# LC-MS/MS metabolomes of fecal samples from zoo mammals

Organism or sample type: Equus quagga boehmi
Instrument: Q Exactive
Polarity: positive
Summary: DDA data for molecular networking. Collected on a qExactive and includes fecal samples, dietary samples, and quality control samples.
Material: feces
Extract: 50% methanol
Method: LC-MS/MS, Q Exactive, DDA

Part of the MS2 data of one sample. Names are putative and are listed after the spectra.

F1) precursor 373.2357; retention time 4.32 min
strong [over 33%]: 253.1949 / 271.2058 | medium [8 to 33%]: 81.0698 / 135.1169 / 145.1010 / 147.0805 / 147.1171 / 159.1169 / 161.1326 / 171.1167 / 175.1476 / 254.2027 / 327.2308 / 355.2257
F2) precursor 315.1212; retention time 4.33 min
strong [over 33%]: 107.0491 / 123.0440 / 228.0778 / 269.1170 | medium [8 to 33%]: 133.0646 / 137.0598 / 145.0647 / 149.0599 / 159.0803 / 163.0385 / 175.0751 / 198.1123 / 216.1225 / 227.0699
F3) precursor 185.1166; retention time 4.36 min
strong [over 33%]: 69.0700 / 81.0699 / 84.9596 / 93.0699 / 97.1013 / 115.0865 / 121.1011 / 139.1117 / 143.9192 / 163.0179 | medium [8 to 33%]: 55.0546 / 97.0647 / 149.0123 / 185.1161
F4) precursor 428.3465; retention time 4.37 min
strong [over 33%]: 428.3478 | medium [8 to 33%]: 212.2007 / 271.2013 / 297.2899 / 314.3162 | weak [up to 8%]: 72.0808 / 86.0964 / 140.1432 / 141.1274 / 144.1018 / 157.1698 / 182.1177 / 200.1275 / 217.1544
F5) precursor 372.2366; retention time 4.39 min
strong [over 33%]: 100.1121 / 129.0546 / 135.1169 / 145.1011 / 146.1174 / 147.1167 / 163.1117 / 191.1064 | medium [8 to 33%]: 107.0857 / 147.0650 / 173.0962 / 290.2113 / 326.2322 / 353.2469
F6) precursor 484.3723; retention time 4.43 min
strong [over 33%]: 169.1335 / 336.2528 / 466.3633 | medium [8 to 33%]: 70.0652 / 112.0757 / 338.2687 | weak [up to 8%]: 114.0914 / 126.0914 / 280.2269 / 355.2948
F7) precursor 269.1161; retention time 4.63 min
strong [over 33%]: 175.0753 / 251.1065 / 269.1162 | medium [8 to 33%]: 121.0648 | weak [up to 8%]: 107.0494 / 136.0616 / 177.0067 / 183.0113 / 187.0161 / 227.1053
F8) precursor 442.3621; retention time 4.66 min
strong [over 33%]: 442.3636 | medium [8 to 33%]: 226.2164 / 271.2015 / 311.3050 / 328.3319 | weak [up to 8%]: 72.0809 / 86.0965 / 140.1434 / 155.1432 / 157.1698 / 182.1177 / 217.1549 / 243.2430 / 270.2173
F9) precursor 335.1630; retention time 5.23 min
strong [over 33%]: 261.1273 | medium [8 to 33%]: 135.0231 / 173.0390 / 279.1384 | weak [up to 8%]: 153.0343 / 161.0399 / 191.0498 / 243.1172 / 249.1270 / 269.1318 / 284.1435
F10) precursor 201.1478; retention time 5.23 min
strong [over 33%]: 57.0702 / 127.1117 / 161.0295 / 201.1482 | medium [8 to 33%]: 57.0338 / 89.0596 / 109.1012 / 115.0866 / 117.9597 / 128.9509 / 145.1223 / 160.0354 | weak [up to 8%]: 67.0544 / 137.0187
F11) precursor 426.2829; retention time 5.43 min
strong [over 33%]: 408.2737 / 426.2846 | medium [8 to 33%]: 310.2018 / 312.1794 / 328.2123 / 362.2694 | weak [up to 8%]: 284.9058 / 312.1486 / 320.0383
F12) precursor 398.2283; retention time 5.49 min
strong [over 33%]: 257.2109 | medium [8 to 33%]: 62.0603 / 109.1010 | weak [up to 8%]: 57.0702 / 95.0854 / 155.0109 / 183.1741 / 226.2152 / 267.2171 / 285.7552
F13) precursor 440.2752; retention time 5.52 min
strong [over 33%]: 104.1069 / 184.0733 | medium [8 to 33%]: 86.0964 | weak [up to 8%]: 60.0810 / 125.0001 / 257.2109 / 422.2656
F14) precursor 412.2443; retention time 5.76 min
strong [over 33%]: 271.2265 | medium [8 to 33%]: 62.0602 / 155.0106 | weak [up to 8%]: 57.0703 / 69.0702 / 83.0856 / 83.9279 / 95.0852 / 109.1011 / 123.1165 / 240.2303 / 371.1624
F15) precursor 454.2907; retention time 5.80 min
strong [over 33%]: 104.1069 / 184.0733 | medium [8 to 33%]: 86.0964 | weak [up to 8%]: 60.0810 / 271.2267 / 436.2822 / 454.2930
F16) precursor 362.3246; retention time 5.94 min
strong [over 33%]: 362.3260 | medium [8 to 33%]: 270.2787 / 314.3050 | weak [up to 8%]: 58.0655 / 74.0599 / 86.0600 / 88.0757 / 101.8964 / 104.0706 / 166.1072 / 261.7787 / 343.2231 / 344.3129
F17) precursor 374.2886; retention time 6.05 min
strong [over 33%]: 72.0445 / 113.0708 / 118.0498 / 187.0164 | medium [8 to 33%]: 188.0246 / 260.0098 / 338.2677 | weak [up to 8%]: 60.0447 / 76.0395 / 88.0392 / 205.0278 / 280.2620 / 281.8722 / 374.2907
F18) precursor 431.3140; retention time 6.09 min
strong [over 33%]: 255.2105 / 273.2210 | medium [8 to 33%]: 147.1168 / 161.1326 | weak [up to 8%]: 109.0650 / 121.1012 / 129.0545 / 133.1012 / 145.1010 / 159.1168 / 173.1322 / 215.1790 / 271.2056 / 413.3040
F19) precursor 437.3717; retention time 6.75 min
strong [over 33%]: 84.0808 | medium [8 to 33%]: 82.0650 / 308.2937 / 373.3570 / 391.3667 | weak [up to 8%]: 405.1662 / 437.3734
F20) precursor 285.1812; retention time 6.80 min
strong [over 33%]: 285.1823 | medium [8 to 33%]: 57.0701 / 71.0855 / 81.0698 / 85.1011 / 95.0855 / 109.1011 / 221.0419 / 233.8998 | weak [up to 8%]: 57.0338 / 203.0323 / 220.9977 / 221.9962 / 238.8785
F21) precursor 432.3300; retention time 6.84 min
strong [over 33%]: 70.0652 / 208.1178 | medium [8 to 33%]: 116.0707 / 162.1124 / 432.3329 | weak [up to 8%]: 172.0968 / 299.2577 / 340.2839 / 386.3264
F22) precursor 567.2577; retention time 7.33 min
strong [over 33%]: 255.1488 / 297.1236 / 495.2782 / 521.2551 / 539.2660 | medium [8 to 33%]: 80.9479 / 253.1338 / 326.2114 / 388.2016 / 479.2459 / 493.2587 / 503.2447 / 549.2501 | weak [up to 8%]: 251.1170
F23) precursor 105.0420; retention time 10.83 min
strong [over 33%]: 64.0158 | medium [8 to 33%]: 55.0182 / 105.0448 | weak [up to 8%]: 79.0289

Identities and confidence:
F1 (373.2357): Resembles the [M+H-H2O]+ spectrum of a known compound (CC1(C(=O)O)CCCC2(C)C1CCC13CC(CCC21)C1(CO)OC31, m/z 317.2111); the precursor differs by +C3H4O. That gives C23H33O4+. The scaffold is a hypothesis.
Annotated peaks: 81.0698 C6H9+ | 135.1169 C10H15+ | 145.1010 C11H13+ | 147.0805 C10H11O+ | 147.1171 C11H15+ | 159.1169 C12H15+ | 171.1167 C13H15+ | 253.1949 C19H25+ | 254.2027 C19H26+• | 271.2058 C19H27O+ | 327.2308 C22H31O2+ (CH2O2 lost) | 355.2257 C23H31O3+ (H2O lost)
F2 (315.1212): Likely formula C18H18O5 ([M+H]+, ion C18H19O5+).
Annotated peaks: 107.0491 C7H7O+ | 123.0440 C7H7O2+ | 133.0646 C9H9O+ | 137.0598 C8H9O2+ | 145.0647 C10H9O+ | 149.0599 C9H9O2+ | 159.0803 C11H11O+ | 163.0385 C9H7O3+ | 175.0751 C11H11O2+ | 227.0699 C14H11O3+ (C4H8O2 lost) | 228.0778 C14H12O3+• | 269.1170 C17H17O3+ (CH2O2 lost)
F3 (185.1166): Ion formula C10H17O3+; adduct and structure open.
Annotated peaks: 55.0546 C4H7+ | 69.0700 C5H9+ | 81.0699 C6H9+ | 93.0699 C7H9+ (C3H8O3 lost) | 97.0647 C6H9O+ (C4H8O2 lost) | 97.1013 C7H13+ (C3H4O3 lost) | 121.1011 C9H13+ (CH2O2 + H2O lost) | 139.1117 C9H15O+ (CH2O2 lost) | 185.1161 C10H17O3+ (precursor)
Candidates for C10H18O4 [M+H-H2O]+, with the chance of each: Sebacic acid, O=C(O)CCCCCCCCC(=O)O, p=0.36 | other, p=0.64
F4 (428.3465): Likely formula C23H45N3O4 ([M+H]+, ion C23H46N3O4+). Likely class: Fatty Acyls. Confidence 0.89.
Annotated peaks: 72.0808 C4H10N+ | 86.0964 C5H12N+ | 140.1432 C9H18N+ | 141.1274 C9H17O+ | 144.1018 C7H14NO2+ | 157.1698 C9H21N2+ | 182.1177 C10H16NO2+ | 200.1275 C10H18NO3+ | 212.2007 C13H26NO+ | 217.1544 C10H21N2O3+ | 271.2013 C14H27N2O3+ | 297.2899 C18H37N2O+ | 314.3162 C18H40N3O+ | 428.3478 C23H46N3O4+ (precursor)
Candidates for C23H45N3O4 [M+H]+, with the chance of each: CCCCCCCCC(=O)NCCCCNCCCCCNC(=O)CCCC(=O)O (in silico), p=0.19 | other, p=0.81
F5 (372.2366): Likely formula C19H33NO6 ([M+H]+, ion C19H34NO6+).
Annotated peaks: 100.1121 C6H14N+ | 107.0857 C8H11+ | 129.0546 C6H9O3+ | 135.1169 C10H15+ | 145.1011 C11H13+ | 146.1174 C7H16NO2+ | 147.0650 C6H11O4+ | 147.1167 C11H15+ | 163.1117 C11H15O+ | 173.0962 C12H13O+ | 191.1064 C12H15O2+ | 290.2113 C18H28NO2+ (CH6O4 lost) | 326.2322 C18H32NO4+ (CH2O2 lost)
F6 (484.3723): C26H50N3O5+ fits the precursor and fragments; [M+H]+ of C26H49N3O5. Structure not assigned.
Annotated peaks: 70.0652 C4H8N+ | 112.0757 C6H10NO+ | 114.0914 C6H12NO+ | 126.0914 C7H12NO+ | 169.1335 C9H17N2O+ | 336.2528 C20H34NO3+ | 338.2687 C20H36NO3+ | 355.2948 C20H39N2O3+ | 466.3633 C26H48N3O4+ (H2O lost)
F7 (269.1161): Ion formula C17H17O3+; adduct and structure open.
Annotated peaks: 107.0494 C7H7O+ | 121.0648 C8H9O+ | 175.0753 C11H11O2+ (C6H6O lost) | 251.1065 C17H15O2+ (H2O lost) | 269.1162 C17H17O3+ (precursor)
F8 (442.3621): Likely formula C24H47N3O4 ([M+H]+, ion C24H48N3O4+).
Annotated peaks: 72.0809 C4H10N+ | 86.0965 C5H12N+ | 140.1434 C9H18N+ | 155.1432 C10H19O+ | 157.1698 C9H21N2+ | 182.1177 C10H16NO2+ | 217.1549 C10H21N2O3+ | 226.2164 C14H28NO+ | 243.2430 C14H31N2O+ | 270.2173 C14H28N3O2+ | 271.2015 C14H27N2O3+ | 311.3050 C19H39N2O+ | 328.3319 C19H42N3O+ | 442.3636 C24H48N3O4+ (precursor)
Candidates for C24H47N3O4 [M+H]+, with the chance of each: CCCCCCCCCC(=O)NCCCCNCCCCCNC(=O)CCCC(=O)O (in silico), p=0.22 | other, p=0.78
F9 (335.1630): Ion formula probably C22H23O3+.
Annotated peaks: 243.1172 C19H15+ (C3H8O3 lost) | 249.1270 C18H17O+ (C4H6O2 lost) | 261.1273 C19H17O+ (C3H6O2 lost) | 269.1318 C21H17+ (CH6O3 lost) | 279.1384 C19H19O2+ (C3H4O lost)
F10 (201.1478): Ion formula C11H21O3+; adduct and structure open.
Annotated peaks: 57.0338 C3H5O+ | 57.0702 C4H9+ | 67.0544 C5H7+ | 109.1012 C8H13+ (C3H8O3 lost) | 127.1117 C8H15O+ (C3H6O2 lost) | 145.1223 C8H17O2+ (C3H4O lost) | 201.1482 C11H21O3+ (precursor)
F11 (426.2829): C23H40NO6+ fits the precursor and fragments; [M+H]+ of C23H39NO6. Structure not assigned.
Annotated peaks: 310.2018 C17H28NO4+ | 312.1794 C16H26NO5+ | 328.2123 C17H30NO5+ (C6H10O lost) | 362.2694 C22H36NO3+ (CH2O2 + H2O lost) | 408.2737 C23H38NO5+ (H2O lost) | 426.2846 C23H40NO6+ (precursor)
F12 (398.2283): Lipid: LPE 12:0 (C17H36NO7P, [M+H]+).
Annotated peaks: 62.0603 C2H8NO+ | 95.0854 C7H11+ | 109.1010 C8H13+ | 257.2109 C15H29O3+
F13 (440.2752): [M+H]+ of LPC 12:0, C20H42NO7P (rule-based lipid annotation). The spectrum gives chain length, not branching or attachment site.
Annotated peaks: 86.0964 C5H12N+ | 104.1069 C5H14NO+ | 184.0733 C5H15NO4P+ | 257.2109 C15H29O3+ | 422.2656 C20H41NO6P+ (H2O lost)
F14 (412.2443): Lipid: LPE 13:0 (C18H38NO7P, [M+H]+).
Annotated peaks: 62.0602 C2H8NO+ | 155.0106 C3H8O5P+ | 271.2265 C16H31O3+
F15 (454.2907): Fragments are those of a lysophosphatidylcholine. Mass fits LPC 13:0, C21H44NO7P, as [M+H]+.
Annotated peaks: 86.0964 C5H12N+ | 104.1069 C5H14NO+ | 184.0733 C5H15NO4P+ | 271.2267 C16H31O3+ | 436.2822 C21H43NO6P+ (H2O lost) | 454.2930 C21H45NO7P+ (precursor)
F16 (362.3246): Ion formula C20H44NO4+; adduct and structure open.
Annotated peaks: 58.0655 C3H8N+ | 74.0599 C3H8NO+ | 86.0600 C4H8NO+ | 88.0757 C4H10NO+ | 104.0706 C4H10NO2+ | 166.1072 C6H16NO4+ | 270.2787 C17H36NO+ (C3H8O3 lost) | 314.3050 C19H40NO2+ (CH4O2 lost) | 362.3260 C20H44NO4+ (precursor)
F17 (374.2886): Likely formula C20H39NO5 ([M+H]+, ion C20H40NO5+).
Annotated peaks: 60.0447 C2H6NO+ | 72.0445 C3H6NO+ | 76.0395 C2H6NO2+ | 88.0392 C3H6NO2+ | 118.0498 C4H8NO3+ | 338.2677 C20H36NO3+ (2 H2O lost) | 374.2907 C20H40NO5+ (precursor)
F18 (431.3140): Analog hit: Tigogenin | CC1CCC2(OC1)OC1CC3C4CCC5CC(O)CCC5(C)C4CCC3(C)C1C2C | [M+H]+ | delta +13.9793 | +O -H2. So [M+H]+ of C27H42O4. Treat the relationship as a lead only.
Annotated peaks: 109.0650 C7H9O+ | 121.1012 C9H13+ | 133.1012 C10H13+ | 145.1010 C11H13+ | 147.1168 C11H15+ | 159.1168 C12H15+ | 161.1326 C12H17+ | 173.1322 C13H17+ | 255.2105 C19H27+ | 273.2210 C19H29O+
F19 (437.3717): Likely formula C26H48N2O3 ([M+H]+, ion C26H49N2O3+). Likely class: Carboxylic acids and derivatives.
Annotated peaks: 82.0650 C5H8N+ | 84.0808 C5H10N+ | 308.2937 C20H38NO+ | 373.3570 C25H45N2+ (CH2O2 + H2O lost) | 391.3667 C25H47N2O+ (CH2O2 lost) | 437.3734 C26H49N2O3+ (precursor)
F20 (285.1812): Ion formula C17H26NaO2+; adduct and structure open. This ion alone may not settle the call. Confidence 0.97.
Annotated peaks: 57.0338 C3H5O+ | 57.0701 C4H9+ | 71.0855 C5H11+ | 81.0698 C6H9+ | 85.1011 C6H13+ | 95.0855 C7H11+ | 109.1011 C8H13+ | 285.1823 C17H26NaO2+ (precursor)
F21 (432.3300): Ion formula probably C23H46NO6+.
Annotated peaks: 70.0652 C4H8N+ | 116.0707 C5H10NO2+ | 162.1124 C7H16NO3+ | 172.0968 C8H14NO3+ | 208.1178 C8H18NO5+ | 299.2577 C18H35O3+ | 340.2839 C20H38NO3+ (C3H8O3 lost) | 432.3329 C23H46NO6+ (precursor)
F22 (567.2577): Likely formula C33H34N4O5 ([M+H]+, ion C33H35N4O5+). Confidence 0.95.
Annotated peaks: 251.1170 C16H15N2O+ | 253.1338 C16H17N2O+ | 255.1488 C16H19N2O+ | 297.1236 C17H17N2O3+ | 326.2114 C21H28NO2+ | 388.2016 C24H26N3O2+ | 493.2587 C31H33N4O2+ (C2H2O3 lost) | 503.2447 C32H31N4O2+ (CH2O2 + H2O lost) | 521.2551 C32H33N4O3+ (CH2O2 lost) | 539.2660 C32H35N4O4+ (CO lost) | 549.2501 C33H33N4O4+ (H2O lost)
F23 (105.0420): Ion formula C4H6N2Na+; adduct and structure open. Confidence 0.90.
Annotated peaks: 64.0158 C2H3NNa+ (C2H3N lost)
